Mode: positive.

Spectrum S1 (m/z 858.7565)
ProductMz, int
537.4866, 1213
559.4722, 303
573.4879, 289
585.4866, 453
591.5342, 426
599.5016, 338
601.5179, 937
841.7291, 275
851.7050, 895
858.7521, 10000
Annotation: triacylglycerol; TG 51:4; C54H96O6; [M+NH4]+. RT 10.2 min.
Peak formulas, by exact mass: m/z 537.4866 C34H65O4+; m/z 559.4722 C36H63O4+; m/z 573.4879 C37H65O4+; m/z 585.4866 C38H65O4+; m/z 591.5342 C38H71O4+; m/z 599.5016 C39H67O4+; m/z 601.5179 C39H69O4+; m/z 841.7291 C54H97O6+ (NH3 lost); m/z 858.7521 C54H100NO6+ (precursor)

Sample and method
Organism: Ovis aries
Run details: material: plasma; treatment: gestational BPA; dose: low
Title: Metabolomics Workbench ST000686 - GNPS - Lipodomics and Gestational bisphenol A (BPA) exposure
